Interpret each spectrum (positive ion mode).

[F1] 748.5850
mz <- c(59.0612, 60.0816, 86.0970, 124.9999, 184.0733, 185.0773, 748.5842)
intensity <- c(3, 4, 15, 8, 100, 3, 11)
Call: phosphatidylcholine; PC 33:0; C41H82NO8P; [M+H]+. tR 8.9 min.
Peaks:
  86.0970: C5H12N+
  124.9999: C2H6O4P+
  748.5842: C41H83NO8P+ precursor

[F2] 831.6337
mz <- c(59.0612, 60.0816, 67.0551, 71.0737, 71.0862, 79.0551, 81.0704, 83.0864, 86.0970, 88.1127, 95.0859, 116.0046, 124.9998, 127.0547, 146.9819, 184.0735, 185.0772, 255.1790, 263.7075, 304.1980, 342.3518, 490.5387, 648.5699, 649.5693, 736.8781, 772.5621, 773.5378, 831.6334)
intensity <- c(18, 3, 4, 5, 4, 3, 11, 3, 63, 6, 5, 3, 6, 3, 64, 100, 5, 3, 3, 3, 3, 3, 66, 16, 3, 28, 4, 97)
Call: Composition C47H89N2NaO6P+; not identified further. Confidence 0.99. tR 9.0 min.
Peaks:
  59.0612: C2H7N2+
  67.0551: C5H7+
  81.0704: C6H9+
  86.0970: C5H12N+
  88.1127: C5H14N+
  95.0859: C7H11+
  146.9819: C2H5NaO4P+
  772.5621: C44H80NNaO6P+ loss of C3H9N
  831.6334: C47H89N2NaO6P+ precursor

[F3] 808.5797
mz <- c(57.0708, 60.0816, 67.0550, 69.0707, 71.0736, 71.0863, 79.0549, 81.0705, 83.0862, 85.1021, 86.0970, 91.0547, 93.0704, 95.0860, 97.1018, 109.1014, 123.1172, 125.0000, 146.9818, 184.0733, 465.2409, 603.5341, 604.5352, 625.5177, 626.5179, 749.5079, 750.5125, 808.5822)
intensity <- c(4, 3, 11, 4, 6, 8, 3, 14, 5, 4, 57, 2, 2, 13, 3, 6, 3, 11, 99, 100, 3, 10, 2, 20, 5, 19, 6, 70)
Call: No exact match. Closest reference: PC 34:1 ([M+Na]+ 782.5670), shifted by +26.0157 (+C2H2). That gives C44H84NO8P ([M+Na]+). The scaffold is a hypothesis. tR 9.0 min.
Peaks:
  71.0863: C5H11+
  81.0705: C6H9+
  83.0862: C6H11+
  86.0970: C5H12N+
  95.0860: C7H11+
  97.1018: C7H13+
  109.1014: C8H13+
  123.1172: C9H15+
  146.9818: C2H5NaO4P+
  749.5079: C41H75NaO8P+ loss of C3H9N
  808.5822: C44H84NNaO8P+ precursor

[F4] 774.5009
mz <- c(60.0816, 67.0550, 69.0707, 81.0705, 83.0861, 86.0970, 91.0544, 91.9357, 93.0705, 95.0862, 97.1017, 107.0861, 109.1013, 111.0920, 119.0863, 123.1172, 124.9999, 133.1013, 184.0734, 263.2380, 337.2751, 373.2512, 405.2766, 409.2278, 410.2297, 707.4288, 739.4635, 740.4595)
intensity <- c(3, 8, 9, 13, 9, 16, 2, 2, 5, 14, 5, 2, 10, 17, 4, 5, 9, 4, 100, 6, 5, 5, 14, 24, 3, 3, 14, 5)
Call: [M+H]+ of PC 36:8, C44H72NO8P (rule-based lipid annotation). tR 9.1 min.
Peaks:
  67.0550: C5H7+
  69.0707: C5H9+
  81.0705: C6H9+
  83.0861: C6H11+
  86.0970: C5H12N+
  93.0705: C7H9+
  95.0862: C7H11+
  97.1017: C7H13+
  109.1013: C8H13+
  119.0863: C9H11+
  123.1172: C9H15+
  124.9999: C2H6O4P+
  133.1013: C10H13+
  263.2380: C18H31O+
  337.2751: C21H37O3+
  405.2766: C21H42O5P+

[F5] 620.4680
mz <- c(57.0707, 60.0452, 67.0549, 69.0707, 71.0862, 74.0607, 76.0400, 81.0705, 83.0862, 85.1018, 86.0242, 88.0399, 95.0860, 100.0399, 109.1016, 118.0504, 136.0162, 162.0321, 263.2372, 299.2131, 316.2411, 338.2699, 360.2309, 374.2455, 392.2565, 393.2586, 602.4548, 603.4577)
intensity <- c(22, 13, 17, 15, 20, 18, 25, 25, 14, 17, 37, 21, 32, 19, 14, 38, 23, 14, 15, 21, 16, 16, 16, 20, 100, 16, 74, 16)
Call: Level 4: C33H66NO7P | [M+H]+. tR 9.1 min.
Peaks:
  57.0707: C4H9+
  60.0452: C2H6NO+
  67.0549: C5H7+
  69.0707: C5H9+
  71.0862: C5H11+
  74.0607: C3H8NO+
  76.0400: C2H6NO2+
  81.0705: C6H9+
  83.0862: C6H11+
  85.1018: C6H13+
  86.0242: C3H4NO2+
  88.0399: C3H6NO2+
  95.0860: C7H11+
  100.0399: C4H6NO2+
  109.1016: C8H13+
  118.0504: C4H8NO3+
  136.0162: C3H7NO3P+
  162.0321: C5H9NO3P+
  263.2372: C18H31O+
  338.2699: C20H36NO3+
  360.2309: C18H35NO4P+
  374.2455: C19H37NO4P+
  392.2565: C19H39NO5P+
  602.4548: C33H65NO6P+ loss of H2O

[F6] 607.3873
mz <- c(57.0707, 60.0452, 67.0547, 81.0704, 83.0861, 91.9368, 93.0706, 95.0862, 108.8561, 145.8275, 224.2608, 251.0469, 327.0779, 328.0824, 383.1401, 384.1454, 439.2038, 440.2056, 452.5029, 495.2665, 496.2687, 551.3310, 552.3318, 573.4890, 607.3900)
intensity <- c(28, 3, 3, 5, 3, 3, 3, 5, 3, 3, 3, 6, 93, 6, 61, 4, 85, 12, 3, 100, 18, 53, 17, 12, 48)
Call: Likely formula C38H55O4P ([M+H]+, ion C38H56O4P+). Class: Organic phosphoric acids and derivatives. Confidence 0.95. tR 9.1 min.
Peaks:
  57.0707: C4H9+
  81.0704: C6H9+
  95.0862: C7H11+
  251.0469: C12H12O4P+
  327.0779: C18H16O4P+
  383.1401: C22H24O4P+
  439.2038: C26H32O4P+
  495.2665: C30H40O4P+
  551.3310: C34H48O4P+ loss of C4H8
  607.3900: C38H56O4P+ precursor
Ranked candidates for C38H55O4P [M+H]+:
  CC(C)(C)c1ccc(OP(=O)(Oc2ccc(C(C)(C)C)cc2C(C)(C)C)Oc2ccc(C(C)(C)C)cc2C(C)(C)C)cc1 (in silico), p=0.15
  (2-tert-butylphenyl) bis(2,4-ditert-butylphenyl) phosphate, CC(C)(C)c1ccc(OP(=O)(Oc2ccccc2C(C)(C)C)Oc2ccc(C(C)(C)C)cc2C(C)(C)C)c(C(C)(C)C)c1, p=0.14
  something else, p=0.71

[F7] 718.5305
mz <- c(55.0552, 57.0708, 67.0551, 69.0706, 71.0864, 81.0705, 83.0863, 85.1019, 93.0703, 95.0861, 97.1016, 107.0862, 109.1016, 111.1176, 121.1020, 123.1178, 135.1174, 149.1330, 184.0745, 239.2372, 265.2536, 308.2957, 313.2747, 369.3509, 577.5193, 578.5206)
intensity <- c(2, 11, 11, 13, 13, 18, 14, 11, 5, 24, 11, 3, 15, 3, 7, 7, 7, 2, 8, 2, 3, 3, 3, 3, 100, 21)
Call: Composition C39H77NO8P+; not identified further. Class: Glycerophospholipids. Confidence 1.00. tR 9.1 min.
Peaks:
  57.0708: C4H9+
  67.0551: C5H7+
  69.0706: C5H9+
  71.0864: C5H11+
  81.0705: C6H9+
  83.0863: C6H11+
  85.1019: C6H13+
  93.0703: C7H9+
  95.0861: C7H11+
  97.1016: C7H13+
  109.1016: C8H13+
  121.1020: C9H13+
  123.1178: C9H15+
  135.1174: C10H15+
  577.5193: C37H69O4+

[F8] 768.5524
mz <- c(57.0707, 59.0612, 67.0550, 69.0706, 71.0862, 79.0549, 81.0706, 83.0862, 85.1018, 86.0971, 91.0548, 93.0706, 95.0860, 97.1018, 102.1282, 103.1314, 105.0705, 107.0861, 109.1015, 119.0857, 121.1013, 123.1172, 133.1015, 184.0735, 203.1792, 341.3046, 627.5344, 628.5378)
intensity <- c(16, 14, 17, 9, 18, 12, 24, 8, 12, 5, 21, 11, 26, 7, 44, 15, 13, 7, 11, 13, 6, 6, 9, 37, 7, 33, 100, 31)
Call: Composition C43H79NO8P+; not identified further. Confidence 0.99. tR 9.2 min.
Peaks:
  57.0707: C4H9+
  67.0550: C5H7+
  69.0706: C5H9+
  71.0862: C5H11+
  79.0549: C6H7+
  81.0706: C6H9+
  83.0862: C6H11+
  85.1018: C6H13+
  86.0971: C5H12N+
  91.0548: C7H7+
  93.0706: C7H9+
  95.0860: C7H11+
  97.1018: C7H13+
  102.1282: C6H16N+
  105.0705: C8H9+
  107.0861: C8H11+
  109.1015: C8H13+
  119.0857: C9H11+
  121.1013: C9H13+
  123.1172: C9H15+
  133.1015: C10H13+
  203.1792: C15H23+
  341.3046: C21H41O3+
  627.5344: C41H71O4+

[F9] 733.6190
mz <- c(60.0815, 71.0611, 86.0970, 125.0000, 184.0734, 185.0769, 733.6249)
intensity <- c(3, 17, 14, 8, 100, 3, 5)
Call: Fragments are those of a sphingomyelin. Mass fits SM 36:0;O2, C41H85N2O6P, as [M+H]+. tR 9.2 min.
Peaks:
  71.0611: C3H7N2+
  86.0970: C5H12N+
  125.0000: C2H6O4P+
  733.6249: C41H86N2O6P+ precursor

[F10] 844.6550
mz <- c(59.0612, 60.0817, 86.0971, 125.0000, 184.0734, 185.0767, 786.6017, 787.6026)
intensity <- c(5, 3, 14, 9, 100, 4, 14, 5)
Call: Not annotated. tR 9.4 min.

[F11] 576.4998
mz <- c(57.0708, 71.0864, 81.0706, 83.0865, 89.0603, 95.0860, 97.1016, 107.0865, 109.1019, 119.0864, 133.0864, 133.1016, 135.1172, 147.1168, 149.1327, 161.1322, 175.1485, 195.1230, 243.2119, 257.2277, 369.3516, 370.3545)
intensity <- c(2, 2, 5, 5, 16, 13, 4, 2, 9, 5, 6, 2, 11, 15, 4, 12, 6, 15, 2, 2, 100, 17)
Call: Likely formula C36H62O4 ([M+NH4]+, ion C36H66NO4+). Class: Steroids and steroid derivatives. Confidence 0.96. tR 9.4 min.
Peaks:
  81.0706: C6H9+
  83.0865: C6H11+
  95.0860: C7H11+
  109.1019: C8H13+
  119.0864: C9H11+
  135.1172: C10H15+
  147.1168: C11H15+
  149.1327: C11H17+
  161.1322: C12H17+
  175.1485: C13H19+
  369.3516: C27H45+
Ranked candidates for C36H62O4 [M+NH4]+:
  CC(C)CCCC(C)C1CCC2C3CC=C4CC(OC(=O)OCCCCCCCCO)CCC4(C)C3CCC12C, p=0.06
  CC(C)CCCC(C)C1CCC2C3CC=C4CC(OCCCC(=O)OC(C)(C)CCO)CCC4(C)C3CCC12C, p=0.03
  CCCCOCCOCCC(=O)OC1CCC2(C)C(=CCC3C2CCC2(C)C(C(C)CCCC(C)C)CCC32)C1 (in silico), p=0.03
  something else, p=0.88

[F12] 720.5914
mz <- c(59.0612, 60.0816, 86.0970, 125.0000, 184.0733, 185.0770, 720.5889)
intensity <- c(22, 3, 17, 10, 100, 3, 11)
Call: Lipid: PC O-32:0 (C40H82NO7P, [M+H]+). tR 9.5 min.
Peaks:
  86.0970: C5H12N+
  125.0000: C2H6O4P+
  720.5889: C40H83NO7P+ precursor

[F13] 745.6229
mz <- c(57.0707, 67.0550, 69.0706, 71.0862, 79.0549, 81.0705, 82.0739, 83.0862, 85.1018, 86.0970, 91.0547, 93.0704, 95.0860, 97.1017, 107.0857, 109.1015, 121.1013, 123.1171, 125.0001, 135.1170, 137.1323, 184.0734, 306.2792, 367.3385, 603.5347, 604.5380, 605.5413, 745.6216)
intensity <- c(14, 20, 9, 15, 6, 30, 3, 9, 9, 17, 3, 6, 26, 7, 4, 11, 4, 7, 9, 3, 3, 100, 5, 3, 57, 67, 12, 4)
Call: sphingomyelin; SM 37:1;O2; C42H85N2O6P; [M+H]+. tR 9.5 min.
Peaks:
  57.0707: C4H9+
  67.0550: C5H7+
  69.0706: C5H9+
  71.0862: C5H11+
  79.0549: C6H7+
  81.0705: C6H9+
  83.0862: C6H11+
  85.1018: C6H13+
  86.0970: C5H12N+
  93.0704: C7H9+
  95.0860: C7H11+
  97.1017: C7H13+
  109.1015: C8H13+
  123.1171: C9H15+
  125.0001: C2H6O4P+
  306.2792: C20H36NO+
  745.6216: C42H86N2O6P+ precursor

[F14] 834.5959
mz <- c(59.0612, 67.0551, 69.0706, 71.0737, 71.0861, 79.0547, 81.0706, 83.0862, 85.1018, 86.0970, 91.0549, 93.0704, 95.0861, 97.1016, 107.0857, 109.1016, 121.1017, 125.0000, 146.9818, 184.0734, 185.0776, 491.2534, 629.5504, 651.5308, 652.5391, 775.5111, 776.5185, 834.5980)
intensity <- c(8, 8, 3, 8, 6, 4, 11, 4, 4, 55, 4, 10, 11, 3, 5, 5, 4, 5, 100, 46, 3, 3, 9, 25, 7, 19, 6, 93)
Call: Composition C46H86NNaO8P+; not identified further. Confidence 0.90. tR 9.5 min.
Peaks:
  67.0551: C5H7+
  71.0861: C5H11+
  79.0547: C6H7+
  81.0706: C6H9+
  85.1018: C6H13+
  86.0970: C5H12N+
  93.0704: C7H9+
  95.0861: C7H11+
  107.0857: C8H11+
  109.1016: C8H13+
  146.9818: C2H5NaO4P+
  652.5391: C37H76NNaO4P+
  776.5185: C42H76NNaO8P+ loss of C4H10
  834.5980: C46H86NNaO8P+ precursor

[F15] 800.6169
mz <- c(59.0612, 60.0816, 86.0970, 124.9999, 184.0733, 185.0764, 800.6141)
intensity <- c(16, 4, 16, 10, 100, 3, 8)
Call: Composition C45H87NO8P+; not identified further. Confidence 1.00. tR 9.5 min.
Peaks:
  86.0970: C5H12N+
  124.9999: C2H6O4P+
  800.6141: C45H87NO8P+ precursor

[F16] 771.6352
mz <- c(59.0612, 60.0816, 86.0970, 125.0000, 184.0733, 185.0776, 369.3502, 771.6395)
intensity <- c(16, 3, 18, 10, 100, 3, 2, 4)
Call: Fragments are those of a sphingomyelin. Mass fits SM 39:2;O2, C44H87N2O6P, as [M+H]+. tR 9.6 min.
Peaks:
  59.0612: C2H7N2+
  86.0970: C5H12N+
  125.0000: C2H6O4P+
  771.6395: C44H88N2O6P+ precursor

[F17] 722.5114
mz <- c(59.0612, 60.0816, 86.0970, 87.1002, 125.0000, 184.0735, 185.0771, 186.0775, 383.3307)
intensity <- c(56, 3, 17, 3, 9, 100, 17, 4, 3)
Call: The ion is best explained as C41H73NO7P+. tR 9.7 min.
Peaks:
  86.0970: C5H12N+
  125.0000: C2H6O4P+

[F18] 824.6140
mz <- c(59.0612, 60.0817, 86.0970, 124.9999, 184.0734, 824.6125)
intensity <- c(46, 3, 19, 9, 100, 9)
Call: Composition C47H87NO8P+; not identified further. Confidence 0.99. tR 9.7 min.
Peaks:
  86.0970: C5H12N+
  124.9999: C2H6O4P+
  824.6125: C47H87NO8P+ precursor

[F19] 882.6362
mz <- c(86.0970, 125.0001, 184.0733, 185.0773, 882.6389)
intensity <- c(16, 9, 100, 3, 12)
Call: No annotation. tR 9.8 min.

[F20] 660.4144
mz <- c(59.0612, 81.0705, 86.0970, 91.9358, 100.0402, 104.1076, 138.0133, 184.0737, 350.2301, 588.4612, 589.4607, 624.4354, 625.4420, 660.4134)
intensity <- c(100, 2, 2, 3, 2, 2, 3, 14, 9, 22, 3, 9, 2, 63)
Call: No annotation. tR 10.0 min.

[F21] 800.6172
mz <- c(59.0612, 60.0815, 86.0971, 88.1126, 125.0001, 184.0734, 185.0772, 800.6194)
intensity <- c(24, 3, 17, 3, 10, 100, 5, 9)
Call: Composition C45H87NO8P+; not identified further. Confidence 1.00. tR 10.1 min.
Peaks:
  86.0971: C5H12N+
  125.0001: C2H6O4P+
  800.6194: C45H87NO8P+ precursor

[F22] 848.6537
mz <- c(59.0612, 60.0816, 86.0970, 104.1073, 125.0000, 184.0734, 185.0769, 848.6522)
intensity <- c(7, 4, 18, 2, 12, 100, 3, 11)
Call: Lipid: PC O-42:6 (C50H90NO7P, [M+H]+). tR 10.1 min.
Peaks:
  86.0970: C5H12N+
  125.0000: C2H6O4P+
  848.6522: C50H91NO7P+ precursor

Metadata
Sample origin: Homo sapiens
Preparation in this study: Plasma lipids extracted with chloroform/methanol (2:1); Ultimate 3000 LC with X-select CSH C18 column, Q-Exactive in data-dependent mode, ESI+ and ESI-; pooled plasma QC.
Extract: chloroform/methanol (2:1)
Material: plasma
Dataset: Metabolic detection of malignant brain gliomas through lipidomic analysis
Tags: Malignant brain gliomas, Lipidomics
